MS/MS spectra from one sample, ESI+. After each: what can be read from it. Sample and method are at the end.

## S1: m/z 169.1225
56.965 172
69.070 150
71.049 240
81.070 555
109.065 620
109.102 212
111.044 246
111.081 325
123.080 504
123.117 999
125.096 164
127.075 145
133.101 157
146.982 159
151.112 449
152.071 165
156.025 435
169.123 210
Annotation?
Ion C10H17O2+, likely [M+H]+ of C10H16O2; structure open. RT 2.4 min.
Structure candidates for C10H16O2 [M+H]+, most likely first: diosphenol, CC1=C(O)C(=O)C(C(C)C)CC1: 34%; 4-hydroxy-2-methyl-4-propan-2-ylcyclohex-2-en-1-one, CC1=CC(O)(C(C)C)CCC1=O: 4%; 4-methyl-1-propan-2-ylcyclohexa-3,5-diene-1,2-diol, CC1=CC(O)C(O)(C(C)C)C=C1: 4%; other: 58%
Peaks: m/z 69.070 C5H9+; m/z 71.049 C4H7O+; m/z 81.070 C6H9+; m/z 109.065 C7H9O+; m/z 109.102 C8H13+; m/z 111.044 C6H7O2+; m/z 111.081 C7H11O+; m/z 123.080 C8H11O+; m/z 123.117 C9H15+; m/z 125.096 C8H13O+; m/z 127.075 C7H11O2+; m/z 133.101 C10H13+; m/z 151.112 C10H15O+; m/z 169.123 C10H17O2+ (precursor)

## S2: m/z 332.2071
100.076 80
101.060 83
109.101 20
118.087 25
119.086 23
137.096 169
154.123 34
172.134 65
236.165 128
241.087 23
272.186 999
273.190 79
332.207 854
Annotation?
Ion C16H30NO6+, likely [M+H]+ of C16H29NO6; structure open. RT 2.7 min.
Peaks: m/z 100.076 C5H10NO+; m/z 101.060 C5H9O2+; m/z 137.096 C9H13O+; m/z 172.134 C9H18NO2+; m/z 236.165 C14H22NO2+; m/z 272.186 C14H26NO4+; m/z 332.207 C16H30NO6+ (precursor)

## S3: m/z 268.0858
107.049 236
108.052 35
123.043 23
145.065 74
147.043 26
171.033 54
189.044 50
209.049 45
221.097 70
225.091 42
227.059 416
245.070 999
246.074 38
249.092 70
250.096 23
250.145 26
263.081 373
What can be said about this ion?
Unknown. RT 3.2 min.

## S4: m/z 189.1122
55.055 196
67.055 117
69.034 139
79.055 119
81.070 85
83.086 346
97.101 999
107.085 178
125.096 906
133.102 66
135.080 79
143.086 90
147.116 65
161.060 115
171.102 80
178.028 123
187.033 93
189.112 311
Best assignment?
Ion C9H17O4+, likely [M+H]+ of C9H16O4; structure open. RT 3.2 min.
Structure candidates for C9H16O4 [M+H]+, most likely first: Azelaic acid, O=C(O)CCCCCCCC(=O)O: 49%; 3-ethylheptanedioic acid, CCC(CCCC(=O)O)CC(=O)O: 3%; 3,4-dimethylheptanedioic acid, CC(CCC(=O)O)C(C)CC(=O)O: 3%; other: 45%
Peaks: m/z 55.055 C4H7+; m/z 67.055 C5H7+; m/z 69.034 C4H5O+; m/z 79.055 C6H7+; m/z 81.070 C6H9+; m/z 83.086 C6H11+; m/z 97.101 C7H13+; m/z 107.085 C8H11+; m/z 125.096 C8H13O+; m/z 135.080 C9H11O+; m/z 171.102 C9H15O3+; m/z 189.112 C9H17O4+ (precursor)

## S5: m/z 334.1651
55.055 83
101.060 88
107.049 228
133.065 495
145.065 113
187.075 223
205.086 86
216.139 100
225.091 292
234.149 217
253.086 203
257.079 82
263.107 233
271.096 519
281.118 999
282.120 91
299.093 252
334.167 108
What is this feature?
Ion formula C18H24NO5+; adduct and structure open. RT 3.2 min.
Peaks: m/z 55.055 C4H7+; m/z 101.060 C5H9O2+; m/z 107.049 C7H7O+; m/z 133.065 C9H9O+; m/z 145.065 C10H9O+; m/z 187.075 C12H11O2+; m/z 205.086 C12H13O3+; m/z 216.139 C14H18NO+; m/z 225.091 C15H13O2+; m/z 234.149 C14H20NO2+; m/z 253.086 C16H13O3+; m/z 263.107 C18H15O2+; m/z 271.096 C16H15O4+; m/z 281.118 C18H17O3+; m/z 334.167 C18H24NO5+ (precursor)

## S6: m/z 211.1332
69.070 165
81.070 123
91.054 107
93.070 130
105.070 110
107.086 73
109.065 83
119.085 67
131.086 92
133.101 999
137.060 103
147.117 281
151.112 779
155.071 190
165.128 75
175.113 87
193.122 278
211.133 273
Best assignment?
Neutral formula C12H18O3 ([M+H]+); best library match Jasmonic acid, SMILES CCC=CCC1C(=O)CCC1CC(=O)O. Stereochemistry is not determined. RT 2.7 min.
Peaks: m/z 69.070 C5H9+ (*CC=CCC); m/z 81.070 C6H9+; m/z 91.054 C7H7+; m/z 93.070 C7H9+; m/z 105.070 C8H9+; m/z 107.086 C8H11+; m/z 109.065 C7H9O+; m/z 119.085 C9H11+; m/z 131.086 C10H11+; m/z 133.101 C10H13+; m/z 137.060 C8H9O2+; m/z 147.117 C11H15+; m/z 151.112 C10H15O+ (*C1CCC(=O)C1CC=CCC); m/z 155.071 C8H11O3+ (*CC1C(=O)CCC1CC(=O)O); m/z 165.128 C11H17O+; m/z 175.113 C12H15O+; m/z 193.122 C12H17O2+; m/z 211.133 C12H19O3+ (precursor)

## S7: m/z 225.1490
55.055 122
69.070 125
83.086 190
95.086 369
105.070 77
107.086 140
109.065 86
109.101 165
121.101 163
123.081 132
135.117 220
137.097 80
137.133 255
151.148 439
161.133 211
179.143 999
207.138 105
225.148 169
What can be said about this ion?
Ion C13H21O3+, likely [M+H]+ of C13H20O3; structure open. RT 2.7 min.
Peaks: m/z 55.055 C4H7+; m/z 69.070 C5H9+; m/z 83.086 C6H11+; m/z 95.086 C7H11+; m/z 105.070 C8H9+; m/z 107.086 C8H11+; m/z 109.065 C7H9O+; m/z 109.101 C8H13+; m/z 121.101 C9H13+; m/z 123.081 C8H11O+; m/z 135.117 C10H15+; m/z 137.097 C9H13O+; m/z 137.133 C10H17+; m/z 151.148 C11H19+; m/z 161.133 C12H17+; m/z 179.143 C12H19O+; m/z 207.138 C13H19O2+; m/z 225.148 C13H21O3+ (precursor)

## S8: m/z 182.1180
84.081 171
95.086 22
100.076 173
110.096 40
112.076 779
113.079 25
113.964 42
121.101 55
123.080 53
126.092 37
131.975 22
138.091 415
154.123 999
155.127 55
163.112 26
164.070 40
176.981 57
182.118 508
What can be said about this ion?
Ion formula C10H16NO2+; adduct and structure open. RT 2.5 min.
Structure candidates for C10H17NO3 [M+H-H2O]+, most likely first: 5-(2-oxopiperidin-1-yl)pentanoic acid, O=C(O)CCCCN1CCCCC1=O: 44%; other: 56%
Peaks: m/z 84.081 C5H10N+; m/z 100.076 C5H10NO+; m/z 110.096 C7H12N+; m/z 112.076 C6H10NO+; m/z 121.101 C9H13+; m/z 123.080 C8H11O+; m/z 138.091 C8H12NO+; m/z 154.123 C9H16NO+; m/z 182.118 C10H16NO2+ (precursor)

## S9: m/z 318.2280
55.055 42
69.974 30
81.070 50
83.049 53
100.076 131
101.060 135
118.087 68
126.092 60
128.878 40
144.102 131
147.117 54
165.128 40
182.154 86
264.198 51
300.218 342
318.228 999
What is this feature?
Ion C16H32NO5+, likely [M+H]+ of C16H31NO5; structure open. RT 2.9 min.
Peaks: m/z 55.055 C4H7+; m/z 81.070 C6H9+; m/z 83.049 C5H7O+; m/z 100.076 C5H10NO+; m/z 101.060 C5H9O2+; m/z 118.087 C5H12NO2+; m/z 126.092 C7H12NO+; m/z 144.102 C7H14NO2+; m/z 147.117 C11H15+; m/z 165.128 C11H17O+; m/z 182.154 C11H20NO+; m/z 300.218 C16H30NO4+; m/z 318.228 C16H32NO5+ (precursor)

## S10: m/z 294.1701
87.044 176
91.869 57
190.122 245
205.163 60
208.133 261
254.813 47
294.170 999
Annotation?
Ion formula C16H24NO4+; adduct and structure open. RT 2.3 min.
Peaks: m/z 87.044 C4H7O2+; m/z 190.122 C12H16NO+; m/z 208.133 C12H18NO2+; m/z 294.170 C16H24NO4+ (precursor)

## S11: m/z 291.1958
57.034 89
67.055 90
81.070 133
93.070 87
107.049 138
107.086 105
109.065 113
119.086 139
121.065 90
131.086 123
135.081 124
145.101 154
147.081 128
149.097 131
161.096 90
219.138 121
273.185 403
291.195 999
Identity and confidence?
Level 3: related to the [M+H]+ ion of 8-[3-oxo-2-[(E)-pent-2-enyl]cyclopenten-1-yl]octanoic acid, CCC=CCC1=C(CCCCCCCC(=O)O)CCC1=O, with -H2 (-2.0157 Da). 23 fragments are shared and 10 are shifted. Formula C18H26O3, [M+H]+. The scaffold is a hypothesis. RT 3.6 min.
Peaks: m/z 81.070 C6H9+; m/z 93.070 C7H9+; m/z 107.049 C7H7O+; m/z 107.086 C8H11+; m/z 109.065 C7H9O+; m/z 119.086 C9H11+; m/z 121.065 C8H9O+; m/z 131.086 C10H11+; m/z 135.081 C9H11O+; m/z 145.101 C11H13+; m/z 147.081 C10H11O+; m/z 149.097 C10H13O+; m/z 161.096 C11H13O+; m/z 219.138 C14H19O2+; m/z 273.185 C18H25O2+; m/z 291.195 C18H27O3+ (precursor)

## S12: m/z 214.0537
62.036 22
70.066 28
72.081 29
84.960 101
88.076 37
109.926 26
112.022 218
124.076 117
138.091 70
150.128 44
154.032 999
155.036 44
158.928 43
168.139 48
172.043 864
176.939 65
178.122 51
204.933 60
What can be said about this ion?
Ion C9H12NO3S+, likely [M+H]+ of C9H11NO3S; structure open. RT 2.5 min.
Peaks: m/z 112.022 C5H6NS+; m/z 124.076 C7H10NO+; m/z 138.091 C8H12NO+; m/z 154.032 C7H8NOS+; m/z 172.043 C7H10NO2S+

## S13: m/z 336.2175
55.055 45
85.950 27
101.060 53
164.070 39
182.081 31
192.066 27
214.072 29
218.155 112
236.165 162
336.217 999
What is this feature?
Ion formula C19H30NO4+; adduct and structure open. RT 3.2 min.
Peaks: m/z 55.055 C4H7+; m/z 101.060 C5H9O2+; m/z 164.070 C9H10NO2+; m/z 182.081 C9H12NO3+; m/z 192.066 C10H10NO3+; m/z 218.155 C14H20NO+; m/z 236.165 C14H22NO2+; m/z 336.217 C19H30NO4+ (precursor)

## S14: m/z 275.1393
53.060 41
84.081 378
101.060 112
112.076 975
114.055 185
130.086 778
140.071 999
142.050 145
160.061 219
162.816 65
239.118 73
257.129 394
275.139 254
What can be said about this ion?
Ion C15H19N2O3+, likely [M+H]+ of C15H18N2O3; structure open. RT 2.4 min.
Structure candidates for C15H18N2O3 [M+H]+, most likely first: O=C(O)CCCCNCC(=O)c1c[nH]c2ccccc12 (in silico): 10%; other: 90%
Peaks: m/z 84.081 C5H10N+; m/z 101.060 C5H9O2+; m/z 112.076 C6H10NO+; m/z 114.055 C5H8NO2+; m/z 130.086 C6H12NO2+; m/z 140.071 C7H10NO2+; m/z 142.050 C6H8NO3+; m/z 239.118 C15H15N2O+; m/z 257.129 C15H17N2O2+; m/z 275.139 C15H19N2O3+ (precursor)

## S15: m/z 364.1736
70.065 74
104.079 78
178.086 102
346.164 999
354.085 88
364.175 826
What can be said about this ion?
Ion formula C17H27NNaO6+; adduct and structure open. RT 3.5 min.
Peaks: m/z 70.065 C4H8N+; m/z 178.086 C10H12NO2+; m/z 346.164 C17H25NNaO5+; m/z 364.175 C17H27NNaO6+ (precursor)

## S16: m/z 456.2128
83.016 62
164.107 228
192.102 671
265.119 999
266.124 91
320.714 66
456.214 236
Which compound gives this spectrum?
Ion formula C24H30N3O6+; adduct and structure open. RT 3.3 min.
Peaks: m/z 164.107 C10H14NO+; m/z 192.102 C11H14NO2+; m/z 265.119 C13H17N2O4+; m/z 456.214 C24H30N3O6+ (precursor)

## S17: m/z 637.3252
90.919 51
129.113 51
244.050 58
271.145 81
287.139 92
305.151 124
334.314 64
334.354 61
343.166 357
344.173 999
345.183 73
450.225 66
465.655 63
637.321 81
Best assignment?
No confident match or formula. RT 3.6 min.

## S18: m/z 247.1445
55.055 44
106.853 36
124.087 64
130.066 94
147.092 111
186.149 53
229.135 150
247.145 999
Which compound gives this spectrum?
Ion formula C14H19N2O2+; adduct and structure open. RT 2.4 min.
Peaks: m/z 55.055 C4H7+; m/z 130.066 C9H8N+; m/z 147.092 C9H11N2+; m/z 229.135 C14H17N2O+; m/z 247.145 C14H19N2O2+ (precursor)

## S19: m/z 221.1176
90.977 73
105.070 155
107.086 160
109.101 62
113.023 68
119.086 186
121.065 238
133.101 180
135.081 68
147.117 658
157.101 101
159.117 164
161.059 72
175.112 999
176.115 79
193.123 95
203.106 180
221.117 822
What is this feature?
Ion C13H17O3+, likely [M+H]+ of C13H16O3; structure open. RT 2.5 min.
Peaks: m/z 105.070 C8H9+; m/z 107.086 C8H11+; m/z 109.101 C8H13+; m/z 113.023 C5H5O3+; m/z 119.086 C9H11+; m/z 121.065 C8H9O+; m/z 133.101 C10H13+; m/z 135.081 C9H11O+; m/z 147.117 C11H15+; m/z 157.101 C12H13+; m/z 159.117 C12H15+; m/z 161.059 C10H9O2+; m/z 175.112 C12H15O+; m/z 193.123 C12H17O2+; m/z 203.106 C13H15O2+; m/z 221.117 C13H17O3+ (precursor)

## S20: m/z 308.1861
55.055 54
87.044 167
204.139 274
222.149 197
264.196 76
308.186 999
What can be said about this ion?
Ion formula C17H26NO4+; adduct and structure open. RT 2.8 min.
Peaks: m/z 55.055 C4H7+; m/z 87.044 C4H7O2+; m/z 204.139 C13H18NO+; m/z 222.149 C13H20NO2+; m/z 264.196 C16H26NO2+; m/z 308.186 C17H26NO4+ (precursor)

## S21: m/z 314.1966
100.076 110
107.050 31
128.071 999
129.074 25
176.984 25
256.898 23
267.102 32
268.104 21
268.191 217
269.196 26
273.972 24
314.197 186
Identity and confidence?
Ion formula C16H28NO5+; adduct and structure open. RT 2.7 min.
Peaks: m/z 100.076 C5H10NO+; m/z 128.071 C6H10NO2+; m/z 268.191 C15H26NO3+; m/z 314.197 C16H28NO5+ (precursor)

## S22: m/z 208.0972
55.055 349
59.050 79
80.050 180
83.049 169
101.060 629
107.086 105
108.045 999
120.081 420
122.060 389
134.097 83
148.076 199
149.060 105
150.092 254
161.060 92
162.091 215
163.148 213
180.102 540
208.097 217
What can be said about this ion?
Ion formula C11H14NO3+; adduct and structure open. RT 2.5 min.
Structure candidates, most likely first: 5-[2-formyl-5-(hydroxymethyl)pyrrol-1-yl]pentanoic acid, O=Cc1ccc(CO)n1CCCCC(=O)O as [M+H-H2O]+ (in silico): 6%; CC(C)C1C(=O)OCc2ccc(C=O)n21 as [M+H]+: 6%; CC(CC(=O)O)Cn1c(C=O)ccc1CO as [M+H-H2O]+ (in silico): 3%; other: 85%
Peaks: m/z 55.055 C4H7+; m/z 59.050 C3H7O+; m/z 80.050 C5H6N+; m/z 83.049 C5H7O+; m/z 101.060 C5H9O2+; m/z 107.086 C8H11+; m/z 108.045 C6H6NO+; m/z 120.081 C8H10N+; m/z 122.060 C7H8NO+; m/z 134.097 C9H12N+; m/z 148.076 C9H10NO+; m/z 149.060 C9H9O2+; m/z 150.092 C9H12NO+; m/z 161.060 C10H9O2+; m/z 162.091 C10H12NO+; m/z 180.102 C10H14NO2+; m/z 208.097 C11H14NO3+ (precursor)

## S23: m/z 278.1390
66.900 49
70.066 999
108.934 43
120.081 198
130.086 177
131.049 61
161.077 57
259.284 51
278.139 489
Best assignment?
Ion formula C15H20NO4+; adduct and structure open. RT 2.4 min.
Peaks: m/z 70.066 C4H8N+; m/z 120.081 C8H10N+; m/z 130.086 C6H12NO2+; m/z 131.049 C9H7O+; m/z 278.139 C15H20NO4+ (precursor)

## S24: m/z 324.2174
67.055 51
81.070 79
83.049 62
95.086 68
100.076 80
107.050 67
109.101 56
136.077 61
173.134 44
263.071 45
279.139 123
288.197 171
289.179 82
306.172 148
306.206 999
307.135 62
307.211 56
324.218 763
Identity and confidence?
Ion C18H30NO4+, likely [M+H]+ of C18H29NO4; structure open. RT 3.3 min.
Peaks: m/z 67.055 C5H7+; m/z 81.070 C6H9+; m/z 83.049 C5H7O+; m/z 95.086 C7H11+; m/z 100.076 C5H10NO+; m/z 107.050 C7H7O+; m/z 109.101 C8H13+; m/z 136.077 C8H10NO+; m/z 173.134 C13H17+; m/z 288.197 C18H26NO2+; m/z 306.206 C18H28NO3+; m/z 324.218 C18H30NO4+ (precursor)

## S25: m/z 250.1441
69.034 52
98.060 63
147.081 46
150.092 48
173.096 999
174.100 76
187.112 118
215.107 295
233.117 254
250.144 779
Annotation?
Ion formula C14H20NO3+; adduct and structure open. RT 2.5 min.
Peaks: m/z 69.034 C4H5O+; m/z 147.081 C10H11O+; m/z 150.092 C9H12NO+; m/z 173.096 C12H13O+; m/z 187.112 C13H15O+; m/z 215.107 C14H15O2+; m/z 233.117 C14H17O3+; m/z 250.144 C14H20NO3+ (precursor)

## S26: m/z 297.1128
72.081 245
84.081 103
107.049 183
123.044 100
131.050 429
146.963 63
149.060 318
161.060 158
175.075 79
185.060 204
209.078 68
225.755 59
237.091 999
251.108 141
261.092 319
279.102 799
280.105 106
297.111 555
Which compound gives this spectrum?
Formula only (level 4): ion C18H17O4+; adduct uncertain. RT 2.8 min.
Peaks: m/z 107.049 C7H7O+; m/z 123.044 C7H7O2+; m/z 131.050 C9H7O+; m/z 149.060 C9H9O2+; m/z 161.060 C10H9O2+; m/z 175.075 C11H11O2+; m/z 185.060 C12H9O2+; m/z 237.091 C16H13O2+; m/z 251.108 C17H15O2+; m/z 279.102 C18H15O3+; m/z 297.111 C18H17O4+ (precursor)

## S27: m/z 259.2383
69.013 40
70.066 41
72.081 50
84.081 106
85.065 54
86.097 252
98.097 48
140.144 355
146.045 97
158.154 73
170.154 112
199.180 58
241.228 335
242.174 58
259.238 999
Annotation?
Ion C14H31N2O2+, likely [M+H]+ of C14H30N2O2; structure open. RT 2.2 min.
Peaks: m/z 70.066 C4H8N+; m/z 72.081 C4H10N+; m/z 84.081 C5H10N+; m/z 85.065 C5H9O+; m/z 86.097 C5H12N+; m/z 98.097 C6H12N+; m/z 140.144 C9H18N+; m/z 158.154 C9H20NO+; m/z 170.154 C10H20NO+; m/z 199.180 C11H23N2O+; m/z 241.228 C14H29N2O+; m/z 259.238 C14H31N2O2+ (precursor)

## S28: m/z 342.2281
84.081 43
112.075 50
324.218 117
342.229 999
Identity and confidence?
Ion formula C18H32NO5+; adduct and structure open. RT 2.8 min.
Structure candidates for C18H31NO5 [M+H]+, most likely first: C=C(C(=O)CC)C(O)=C(CC)C(CCO)C1CC(N)C(O)C(C)O1: 16%; other: 84%
Peaks: m/z 84.081 C5H10N+; m/z 112.075 C6H10NO+; m/z 324.218 C18H30NO4+; m/z 342.229 C18H32NO5+ (precursor)

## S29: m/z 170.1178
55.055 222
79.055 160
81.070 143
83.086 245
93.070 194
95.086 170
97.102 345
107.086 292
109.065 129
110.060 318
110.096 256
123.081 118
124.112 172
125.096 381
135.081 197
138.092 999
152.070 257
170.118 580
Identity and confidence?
Ion formula C9H16NO2+; adduct and structure open. RT 2.5 min.
Peaks: m/z 55.055 C4H7+; m/z 79.055 C6H7+; m/z 81.070 C6H9+; m/z 83.086 C6H11+; m/z 93.070 C7H9+; m/z 95.086 C7H11+; m/z 97.102 C7H13+; m/z 107.086 C8H11+; m/z 109.065 C7H9O+; m/z 110.060 C6H8NO+; m/z 110.096 C7H12N+; m/z 123.081 C8H11O+; m/z 124.112 C8H14N+; m/z 125.096 C8H13O+; m/z 135.081 C9H11O+; m/z 138.092 C8H12NO+; m/z 170.118 C9H16NO2+ (precursor)

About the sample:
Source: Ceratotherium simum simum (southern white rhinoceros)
Acquired on: Q Exactive
Latitude and longitude as deposited: 32.88 N, 117.23 W
Method: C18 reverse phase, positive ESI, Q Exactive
Setting: zoo
Extract: methanol-water (1:1)
Material: feces
Sex: female
Health: healthy
Data set: SD Zoo - Rhino fecal samples 2019
Keywords: Rhino, fecal
MassIVE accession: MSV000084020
